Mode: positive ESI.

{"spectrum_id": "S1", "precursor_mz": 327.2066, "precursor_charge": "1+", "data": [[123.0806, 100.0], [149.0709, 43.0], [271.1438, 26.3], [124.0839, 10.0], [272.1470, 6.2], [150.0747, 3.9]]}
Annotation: Fragments: 149.0709 C8H9N2O+, 123.0806 C8H11O+. Likely formula C20H26N2O2 ([M+H]+, ion C20H27N2O2+). Retention time: 317 s.

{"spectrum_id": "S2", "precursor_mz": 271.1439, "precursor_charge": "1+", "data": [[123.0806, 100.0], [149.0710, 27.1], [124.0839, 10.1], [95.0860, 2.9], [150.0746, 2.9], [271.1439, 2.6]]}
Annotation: Main product ions: 149.0710 C8H9N2O+, 123.0806 C8H11O+. Ion formula probably C16H19N2O2+. Retention time: 318 s.

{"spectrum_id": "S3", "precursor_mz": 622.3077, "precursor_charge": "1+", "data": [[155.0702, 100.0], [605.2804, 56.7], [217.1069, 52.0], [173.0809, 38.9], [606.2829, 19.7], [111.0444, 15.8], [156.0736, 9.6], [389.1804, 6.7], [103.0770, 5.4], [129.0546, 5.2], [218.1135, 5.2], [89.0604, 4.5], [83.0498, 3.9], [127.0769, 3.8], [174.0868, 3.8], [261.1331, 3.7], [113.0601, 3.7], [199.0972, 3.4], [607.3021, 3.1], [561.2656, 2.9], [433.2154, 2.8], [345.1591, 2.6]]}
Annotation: Fragment formulas: 605.2804 C28H45O14+, 217.1069 C10H17O5+, 173.0809 C8H13O4+, 129.0546 C6H9O3+, 111.0444 C6H7O2+, 89.0604 C4H9O2+. Likely formula C28H44O14 ([M+NH4]+, ion C28H48NO14+). Likely class: Carboxylic acids and derivatives. Retention time: 319 s.

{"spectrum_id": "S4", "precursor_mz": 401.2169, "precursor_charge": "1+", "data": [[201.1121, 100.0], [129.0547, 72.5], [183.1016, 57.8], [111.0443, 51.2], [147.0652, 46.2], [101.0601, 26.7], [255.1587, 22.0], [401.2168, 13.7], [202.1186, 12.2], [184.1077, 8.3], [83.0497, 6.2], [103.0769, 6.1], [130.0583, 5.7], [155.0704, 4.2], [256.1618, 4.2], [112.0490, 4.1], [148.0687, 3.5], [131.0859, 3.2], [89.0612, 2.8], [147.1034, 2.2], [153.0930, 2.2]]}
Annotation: Main product ions: 201.1121 C10H17O4+, 129.0547 C6H9O3+. Composition C20H33O8+; not identified further. Likely class: Carboxylic acids and derivatives. Retention time: 322 s.

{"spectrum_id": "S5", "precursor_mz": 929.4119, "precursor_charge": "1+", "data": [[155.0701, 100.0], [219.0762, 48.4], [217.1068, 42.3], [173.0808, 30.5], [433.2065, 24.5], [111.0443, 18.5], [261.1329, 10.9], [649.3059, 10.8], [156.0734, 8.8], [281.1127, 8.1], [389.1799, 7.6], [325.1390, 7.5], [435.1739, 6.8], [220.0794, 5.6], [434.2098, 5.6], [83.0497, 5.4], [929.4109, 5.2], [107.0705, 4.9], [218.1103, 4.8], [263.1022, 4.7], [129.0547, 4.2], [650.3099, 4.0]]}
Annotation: Unknown. Retention time: 323 s.

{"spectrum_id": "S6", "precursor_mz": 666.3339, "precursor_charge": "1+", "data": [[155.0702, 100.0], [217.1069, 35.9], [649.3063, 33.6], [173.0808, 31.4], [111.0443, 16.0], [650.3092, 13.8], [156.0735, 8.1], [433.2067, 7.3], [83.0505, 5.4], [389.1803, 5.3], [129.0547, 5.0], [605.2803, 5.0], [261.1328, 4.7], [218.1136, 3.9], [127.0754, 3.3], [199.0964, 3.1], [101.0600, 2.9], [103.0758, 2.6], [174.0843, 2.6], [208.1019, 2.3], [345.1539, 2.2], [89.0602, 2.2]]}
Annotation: Assigned ions: 649.3063 C30H49O15+, 433.2067 C20H33O10+, 173.0808 C8H13O4+, 129.0547 C6H9O3+, 111.0443 C6H7O2+, 83.0505 C5H7O+. Likely formula C30H48O15 ([M+NH4]+, ion C30H52NO15+). Likely class: Carboxylic acids and derivatives. Retention time: 332 s.
Ranked candidates for C30H48O15 [M+NH4]+: 0.21 O=C1CCCCC(=O)OCCOCCOC(=O)CCCCC(=O)OCCOCCOC(=O)CCCCC(=O)OCCOCCO1 (in silico); 0.79 something else

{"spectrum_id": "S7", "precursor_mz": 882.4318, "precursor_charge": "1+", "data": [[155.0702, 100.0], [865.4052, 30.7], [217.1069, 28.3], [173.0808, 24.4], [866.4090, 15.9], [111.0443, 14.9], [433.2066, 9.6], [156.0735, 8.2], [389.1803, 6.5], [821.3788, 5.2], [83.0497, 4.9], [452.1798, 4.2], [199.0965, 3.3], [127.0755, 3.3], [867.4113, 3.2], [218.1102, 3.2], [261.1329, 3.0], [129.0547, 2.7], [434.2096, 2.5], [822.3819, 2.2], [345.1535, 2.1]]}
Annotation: Fragment formulas: 866.4090 C39H64NO20+, 452.1798 C18H30NO12+, 173.0808 C8H13O4+, 111.0443 C6H7O2+, 83.0497 C5H7O+. Likely formula C40H64O20 ([M+NH4]+, ion C40H68NO20+). Retention time: 334 s.

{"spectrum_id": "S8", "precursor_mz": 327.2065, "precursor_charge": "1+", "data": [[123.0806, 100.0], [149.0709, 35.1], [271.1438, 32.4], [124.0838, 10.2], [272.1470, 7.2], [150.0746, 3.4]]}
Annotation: Main product ions: 149.0709 C8H9N2O+, 123.0806 C8H11O+. Likely formula C20H26N2O2 ([M+H]+, ion C20H27N2O2+). Likely class: Benzene and substituted derivatives. Retention time: 334 s.

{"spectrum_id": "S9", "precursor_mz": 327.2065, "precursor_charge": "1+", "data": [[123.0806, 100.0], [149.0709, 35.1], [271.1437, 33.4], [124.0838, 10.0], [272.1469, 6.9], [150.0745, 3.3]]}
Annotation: Peaks explained: 149.0709 C8H9N2O+, 123.0806 C8H11O+. Likely formula C20H26N2O2 ([M+H]+, ion C20H27N2O2+). Likely class: Benzene and substituted derivatives. Retention time: 340 s.

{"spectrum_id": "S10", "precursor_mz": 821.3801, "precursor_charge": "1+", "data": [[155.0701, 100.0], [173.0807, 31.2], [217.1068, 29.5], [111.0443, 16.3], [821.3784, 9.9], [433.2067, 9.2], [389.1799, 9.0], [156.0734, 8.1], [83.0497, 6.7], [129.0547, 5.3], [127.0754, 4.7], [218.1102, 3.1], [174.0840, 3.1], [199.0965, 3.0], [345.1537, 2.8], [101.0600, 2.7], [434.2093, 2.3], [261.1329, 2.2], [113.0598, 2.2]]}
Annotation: Composition C38H61O19+; not identified further. Another ion of the same compound would help confirm this. Retention time: 341 s.

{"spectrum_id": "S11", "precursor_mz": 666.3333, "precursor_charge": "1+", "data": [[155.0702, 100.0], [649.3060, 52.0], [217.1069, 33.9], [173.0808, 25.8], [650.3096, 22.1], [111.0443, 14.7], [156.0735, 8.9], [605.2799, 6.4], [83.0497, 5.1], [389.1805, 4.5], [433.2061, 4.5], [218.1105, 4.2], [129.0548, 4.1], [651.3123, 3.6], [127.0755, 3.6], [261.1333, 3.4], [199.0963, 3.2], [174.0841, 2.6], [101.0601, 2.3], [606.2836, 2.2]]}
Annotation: Main product ions: 389.1805 C18H29O9+, 173.0808 C8H13O4+, 111.0443 C6H7O2+, 83.0497 C5H7O+. Likely formula C30H48O15 ([M+NH4]+, ion C30H52NO15+). Likely class: Carboxylic acids and derivatives. Retention time: 344 s.
Ranked candidates for C30H48O15 [M+NH4]+: 0.21 O=C1CCCCC(=O)OCCOCCOC(=O)CCCCC(=O)OCCOCCOC(=O)CCCCC(=O)OCCOCCO1 (in silico); 0.79 something else

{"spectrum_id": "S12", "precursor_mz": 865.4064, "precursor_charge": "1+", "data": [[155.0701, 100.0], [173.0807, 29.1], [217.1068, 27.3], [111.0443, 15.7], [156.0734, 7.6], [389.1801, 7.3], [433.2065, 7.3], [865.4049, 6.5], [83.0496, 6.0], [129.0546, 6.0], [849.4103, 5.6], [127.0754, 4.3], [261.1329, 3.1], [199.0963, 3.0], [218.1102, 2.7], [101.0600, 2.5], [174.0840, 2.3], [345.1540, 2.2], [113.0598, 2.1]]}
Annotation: Composition C40H65O20+; not identified further. Another ion of the same compound would help confirm this. Retention time: 346 s.

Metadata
Organism: Homo sapiens
MS platform: Q Exactive
Study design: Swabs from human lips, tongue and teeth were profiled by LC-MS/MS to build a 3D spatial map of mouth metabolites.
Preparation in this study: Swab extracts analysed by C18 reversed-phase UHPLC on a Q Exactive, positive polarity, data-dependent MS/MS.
Material: mouth swab
Method: C18 RP-UHPLC, Q Exactive, positive mode
Data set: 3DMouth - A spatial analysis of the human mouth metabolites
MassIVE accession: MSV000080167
